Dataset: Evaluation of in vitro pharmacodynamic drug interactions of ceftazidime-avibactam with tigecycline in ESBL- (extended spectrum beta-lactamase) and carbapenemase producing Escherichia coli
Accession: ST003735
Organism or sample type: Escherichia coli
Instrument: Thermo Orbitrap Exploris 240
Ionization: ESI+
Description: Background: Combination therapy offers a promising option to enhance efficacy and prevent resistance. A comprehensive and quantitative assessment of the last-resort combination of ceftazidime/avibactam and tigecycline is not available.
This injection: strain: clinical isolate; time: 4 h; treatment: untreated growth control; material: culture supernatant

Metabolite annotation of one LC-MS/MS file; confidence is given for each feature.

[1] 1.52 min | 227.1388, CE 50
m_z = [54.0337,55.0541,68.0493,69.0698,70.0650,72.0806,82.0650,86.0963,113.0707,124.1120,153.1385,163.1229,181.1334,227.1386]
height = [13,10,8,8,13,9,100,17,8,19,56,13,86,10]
Likely formula C11H18N2O3 ([M+H]+, ion C11H19N2O3+).
Candidates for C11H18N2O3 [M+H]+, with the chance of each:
CC(C)C(NC(=O)C1=NCCCC1)C(=O)O (in silico) 0.17
something else 0.83
Annotated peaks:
227.1386 precursor
181.1334 C10H17N2O+ loss of CH2O2
163.1229 C10H15N2+ loss of CH2O2 + H2O
153.1385 C9H17N2+ loss of C2H2O3
124.1120 C8H14N+ loss of C3H5NO3
113.0707 C5H9N2O+ loss of C6H10O2
86.0963 C5H12N+ loss of C6H7NO3
82.0650 C5H8N+ loss of C6H11NO3
72.0806 C4H10N+ loss of C7H9NO3
70.0650 C4H8N+ loss of C7H11NO3
69.0698 C5H9+ loss of C6H10N2O3
68.0493 C4H6N+ loss of C7H13NO3
55.0541 C4H7+ loss of C7H12N2O3
54.0337 C3H4N+ loss of C8H15NO3

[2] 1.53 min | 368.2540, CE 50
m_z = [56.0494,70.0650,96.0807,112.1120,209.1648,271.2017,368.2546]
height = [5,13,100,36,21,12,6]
Likely formula C19H33N3O4 ([M+H]+, ion C19H34N3O4+). Class: Carboxylic acids and derivatives.
Annotated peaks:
368.2546 precursor
271.2017 C14H27N2O3+ loss of C5H7NO
209.1648 C12H21N2O+ loss of C7H13NO3
112.1120 C7H14N+
96.0807 C6H10N+
70.0650 C4H8N+
56.0494 C3H6N+

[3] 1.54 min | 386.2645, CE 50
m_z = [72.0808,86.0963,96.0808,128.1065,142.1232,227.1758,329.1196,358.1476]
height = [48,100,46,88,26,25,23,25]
Likely formula C19H35N3O5 ([M+H]+, ion C19H36N3O5+).
Annotated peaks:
227.1758 C12H23N2O2+ loss of C7H13NO3
142.1232 C8H16NO+
128.1065 C7H14NO+
96.0808 C6H10N+
86.0963 C5H12N+
72.0808 C4H10N+

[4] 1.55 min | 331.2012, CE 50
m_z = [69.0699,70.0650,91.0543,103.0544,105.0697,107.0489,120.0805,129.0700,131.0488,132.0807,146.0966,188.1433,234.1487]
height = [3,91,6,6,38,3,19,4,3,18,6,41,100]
The ion is C19H27N2O3+.
Annotated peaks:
234.1487 C14H20NO2+ loss of C5H7NO
188.1433 C13H18N+ loss of C6H9NO3
146.0966 C10H12N+ loss of C9H15NO3
132.0807 C9H10N+ loss of C10H17NO3
129.0700 C10H9+
120.0805 C8H10N+
105.0697 C8H9+
103.0544 C8H7+
91.0543 C7H7+
70.0650 C4H8N+

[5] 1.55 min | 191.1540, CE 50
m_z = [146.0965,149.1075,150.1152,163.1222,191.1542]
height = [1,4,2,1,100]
The ion is C12H19N2+.
Annotated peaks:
191.1542 precursor
163.1222 C10H15N2+ loss of C2H4
150.1152 C9H14N2+•
149.1075 C9H13N2+ loss of C3H6
146.0965 C10H12N+ loss of C2H7N

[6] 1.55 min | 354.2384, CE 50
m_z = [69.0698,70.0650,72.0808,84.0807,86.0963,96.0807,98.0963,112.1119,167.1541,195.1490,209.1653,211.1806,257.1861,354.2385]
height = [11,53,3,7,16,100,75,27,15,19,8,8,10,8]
Likely formula C18H31N3O4 ([M+H]+, ion C18H32N3O4+).
Annotated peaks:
354.2385 precursor
257.1861 C13H25N2O3+ loss of C5H7NO
211.1806 C12H23N2O+ loss of C6H9NO3
209.1653 C12H21N2O+ loss of C6H11NO3
195.1490 C11H19N2O+ loss of C7H13NO3
167.1541 C10H19N2+ loss of C8H13NO4
112.1119 C7H14N+
98.0963 C6H12N+
96.0807 C6H10N+
86.0963 C5H12N+
84.0807 C5H10N+
70.0650 C4H8N+
69.0698 C5H9+

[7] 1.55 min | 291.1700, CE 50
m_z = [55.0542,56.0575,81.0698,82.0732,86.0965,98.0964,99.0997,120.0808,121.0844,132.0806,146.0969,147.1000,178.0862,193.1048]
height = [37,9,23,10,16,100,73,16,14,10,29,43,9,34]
Likely formula C16H22N2O3 ([M+H]+, ion C16H23N2O3+). Class: Carboxylic acids and derivatives.
Annotated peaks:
178.0862 C10H12NO2+ loss of C6H11NO
146.0969 C10H12N+ loss of C6H11NO3
132.0806 C9H10N+ loss of C7H13NO3
120.0808 C8H10N+ loss of C8H13NO3
98.0964 C6H12N+ loss of C10H11NO3
86.0965 C5H12N+
81.0698 C6H9+
55.0542 C4H7+

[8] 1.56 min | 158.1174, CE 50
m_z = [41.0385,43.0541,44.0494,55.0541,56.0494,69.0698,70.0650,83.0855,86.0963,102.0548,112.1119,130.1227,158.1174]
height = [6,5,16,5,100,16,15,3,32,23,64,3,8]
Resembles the [M+H]+ spectrum of 2-methyl-2-(piperidin-1-yl)propanoic acid (CC(C)(C(=O)O)N1CCCCC1, m/z 172.1332); the precursor differs by -CH2. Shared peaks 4, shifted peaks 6. So [M+H]+ of C8H15NO2. Most simply one CH2 fewer (demethylated form or lower homolog), position undetermined. The scaffold is a hypothesis.
Annotated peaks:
158.1174 precursor
112.1119 C7H14N+ loss of CH2O2
86.0963 C5H12N+ loss of C3H4O2
70.0650 C4H8N+ loss of C4H8O2
69.0698 C5H9+ loss of C3H7NO2
56.0494 C3H6N+ loss of C5H10O2
55.0541 C4H7+ loss of C4H9NO2
44.0494 C2H6N+ loss of C6H10O2
41.0385 C3H5+ loss of C5H11NO2

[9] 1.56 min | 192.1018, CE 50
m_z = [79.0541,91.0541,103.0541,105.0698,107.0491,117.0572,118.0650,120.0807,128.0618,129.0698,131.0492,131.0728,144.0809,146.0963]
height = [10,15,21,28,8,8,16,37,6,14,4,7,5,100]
The ion is C11H14NO2+.
Annotated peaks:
146.0963 C10H12N+ loss of CH2O2
144.0809 C10H10N+ loss of CH4O2
131.0492 C9H7O+ loss of C2H7NO
129.0698 C10H9+ loss of CH5NO2
120.0807 C8H10N+ loss of C3H4O2
118.0650 C8H8N+ loss of C3H6O2
107.0491 C7H7O+ loss of C4H7NO
105.0698 C8H9+ loss of C3H5NO2
103.0541 C8H7+ loss of C3H7NO2
91.0541 C7H7+ loss of C4H7NO2
79.0541 C6H7+ loss of C5H7NO2

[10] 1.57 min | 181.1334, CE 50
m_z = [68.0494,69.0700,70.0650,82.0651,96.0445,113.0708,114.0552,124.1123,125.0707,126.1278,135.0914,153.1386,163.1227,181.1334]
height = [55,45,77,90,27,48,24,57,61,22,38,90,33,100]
The ion is C10H17N2O+. May be an in-source fragment.
Annotated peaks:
181.1334 precursor
163.1227 C10H15N2+ loss of H2O
153.1386 C9H17N2+ loss of CO
135.0914 C8H11N2+ loss of C2H6O
126.1278 C8H16N+ loss of C2HNO
125.0707 C6H9N2O+ loss of C4H8
124.1123 C8H14N+ loss of C2H3NO
113.0708 C5H9N2O+ loss of C5H8
96.0445 C5H6NO+ loss of C5H11N
82.0651 C5H8N+ loss of C5H9NO
70.0650 C4H8N+ loss of C6H9NO
69.0700 C5H9+ loss of C5H8N2O
68.0494 C4H6N+ loss of C6H11NO

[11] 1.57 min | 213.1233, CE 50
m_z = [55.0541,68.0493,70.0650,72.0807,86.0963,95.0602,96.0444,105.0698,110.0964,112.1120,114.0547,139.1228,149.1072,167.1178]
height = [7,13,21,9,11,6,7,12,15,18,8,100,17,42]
Likely formula C10H16N2O3 ([M+H]+, ion C10H17N2O3+).
Candidates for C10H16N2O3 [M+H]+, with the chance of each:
staphyloamide B, CC(C)C1NC(=O)C2(O)CCCN2C1=O 0.08
CC(C)C(NC(=O)C1=NCCC1)C(=O)O (in silico) 0.04
something else 0.88
Annotated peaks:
167.1178 C9H15N2O+ loss of CH2O2
149.1072 C9H13N2+ loss of CH2O2 + H2O
139.1228 C8H15N2+ loss of C2H2O3
114.0547 C5H8NO2+ loss of C5H9NO
112.1120 C7H14N+ loss of C3H3NO3
110.0964 C7H12N+ loss of C3H5NO3
105.0698 C8H9+ loss of C2H8N2O3
96.0444 C5H6NO+ loss of C5H11NO2
95.0602 C5H7N2+ loss of C5H10O3
86.0963 C5H12N+ loss of C5H5NO3
72.0807 C4H10N+ loss of C6H7NO3
70.0650 C4H8N+ loss of C6H9NO3
68.0493 C4H6N+ loss of C6H11NO3
55.0541 C4H7+ loss of C6H10N2O3

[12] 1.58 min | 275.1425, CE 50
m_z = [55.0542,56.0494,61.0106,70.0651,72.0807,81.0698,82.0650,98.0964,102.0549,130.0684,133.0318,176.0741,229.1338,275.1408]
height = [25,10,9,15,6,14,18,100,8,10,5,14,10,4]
Likely formula C12H22N2O3S ([M+H]+, ion C12H23N2O3S+). Class: Carboxylic acids and derivatives.
Annotated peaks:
275.1408 precursor
176.0741 C7H14NO2S+ loss of C5H9NO
133.0318 C5H9O2S+ loss of C7H14N2O
130.0684 C6H12NS+ loss of C6H11NO3
102.0549 C4H8NO2+ loss of C8H15NOS
98.0964 C6H12N+ loss of C6H11NO3S
82.0650 C5H8N+ loss of C7H15NO3S
81.0698 C6H9+ loss of C6H14N2O3S
72.0807 C4H10N+
70.0651 C4H8N+
61.0106 C2H5S+
56.0494 C3H6N+
55.0542 C4H7+

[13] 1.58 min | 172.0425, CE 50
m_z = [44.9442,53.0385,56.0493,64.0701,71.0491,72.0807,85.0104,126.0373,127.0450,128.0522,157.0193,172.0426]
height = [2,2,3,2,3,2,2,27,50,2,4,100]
Likely formula C7H9NO2S ([M+H]+, ion C7H10NO2S+). Class: Azoles.
Annotated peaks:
172.0426 precursor
128.0522 C6H10NS+ loss of CO2
126.0373 C6H8NS+ loss of CH2O2
71.0491 C4H7O+ loss of C3H3NOS
56.0493 C3H6N+ loss of C4H4O2S

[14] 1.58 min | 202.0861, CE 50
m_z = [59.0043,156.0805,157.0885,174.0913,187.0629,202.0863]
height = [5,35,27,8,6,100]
Likely formula C12H11NO2 ([M+H]+, ion C12H12NO2+).
Candidates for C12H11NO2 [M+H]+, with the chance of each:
2-quinolin-6-ylpropanoic acid, CC(C(=O)O)c1ccc2ncccc2c1 0.15
something else 0.85
Annotated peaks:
202.0863 precursor
187.0629 C11H9NO2+•
174.0913 C11H12NO+ loss of CO
157.0885 C11H11N+•
156.0805 C11H10N+ loss of CH2O2

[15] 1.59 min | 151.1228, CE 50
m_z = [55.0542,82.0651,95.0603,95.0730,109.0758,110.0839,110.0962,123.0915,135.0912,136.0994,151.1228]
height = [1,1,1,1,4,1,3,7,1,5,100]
The ion is C9H15N2+.
Annotated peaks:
151.1228 precursor
136.0994 C8H12N2+•
135.0912 C8H11N2+ loss of CH4
123.0915 C7H11N2+ loss of C2H4
110.0962 C7H12N+ loss of C2H3N
109.0758 C6H9N2+ loss of C3H6
95.0603 C5H7N2+ loss of C4H8
82.0651 C5H8N+ loss of C4H7N
55.0542 C4H7+ loss of C5H8N2

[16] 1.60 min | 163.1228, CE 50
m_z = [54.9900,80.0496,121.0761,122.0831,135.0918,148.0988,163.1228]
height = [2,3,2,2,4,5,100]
The ion is C10H15N2+.
Annotated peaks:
163.1228 precursor
148.0988 C9H12N2+•
135.0918 C8H11N2+ loss of C2H4
122.0831 C7H10N2+•
121.0761 C7H9N2+ loss of C3H6
80.0496 C5H6N+ loss of C5H9N

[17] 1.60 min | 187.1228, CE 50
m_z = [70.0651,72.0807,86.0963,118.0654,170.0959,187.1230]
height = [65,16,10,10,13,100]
Unassigned.

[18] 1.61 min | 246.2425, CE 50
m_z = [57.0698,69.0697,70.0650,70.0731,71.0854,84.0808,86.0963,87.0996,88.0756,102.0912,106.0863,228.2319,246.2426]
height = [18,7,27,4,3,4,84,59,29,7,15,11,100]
The ion is C14H32NO2+. Class: Fatty Acyls.
Annotated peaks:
246.2426 precursor
228.2319 C14H30NO+ loss of H2O
69.0697 C5H9+ loss of C9H23NO2
57.0698 C4H9+ loss of C10H23NO2

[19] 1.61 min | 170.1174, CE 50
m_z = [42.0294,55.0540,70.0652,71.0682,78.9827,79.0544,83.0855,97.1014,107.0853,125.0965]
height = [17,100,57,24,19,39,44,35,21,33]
The ion is C9H16NO2+.
Annotated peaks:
125.0965 C8H13O+ loss of CH3NO
107.0853 C8H11+ loss of CH5NO2
97.1014 C7H13+ loss of C2H3NO2
83.0855 C6H11+ loss of C3H5NO2
79.0544 C6H7+ loss of C3H9NO2
70.0652 C4H8N+ loss of C5H8O2
55.0540 C4H7+ loss of C5H9NO2

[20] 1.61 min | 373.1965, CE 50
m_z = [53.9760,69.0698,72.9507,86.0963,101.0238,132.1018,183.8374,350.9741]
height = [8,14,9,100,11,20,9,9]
Likely formula C17H28N2O7 ([M+H]+, ion C17H29N2O7+). Class: Carboxylic acids and derivatives.
Annotated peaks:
132.1018 C6H14NO2+
101.0238 C4H5O3+
86.0963 C5H12N+
69.0698 C5H9+
